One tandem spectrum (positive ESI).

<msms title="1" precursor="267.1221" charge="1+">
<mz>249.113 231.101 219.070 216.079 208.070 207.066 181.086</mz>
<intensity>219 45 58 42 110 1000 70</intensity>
<ann>"C14H17O4+ (H2O lost)" "C14H15O3+ (2 H2O lost)" "" "" "" "C11H11O4+ (C3H8O lost)" "C10H13O3+ (C4H6O2 lost)"</ann>
</msms>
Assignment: Ion C14H19O5+, likely [M+H]+ of C14H18O5; structure open. Retention 4.0 min.

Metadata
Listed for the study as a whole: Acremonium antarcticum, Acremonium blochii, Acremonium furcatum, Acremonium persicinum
Mass spectrometer: impact HD
Preparation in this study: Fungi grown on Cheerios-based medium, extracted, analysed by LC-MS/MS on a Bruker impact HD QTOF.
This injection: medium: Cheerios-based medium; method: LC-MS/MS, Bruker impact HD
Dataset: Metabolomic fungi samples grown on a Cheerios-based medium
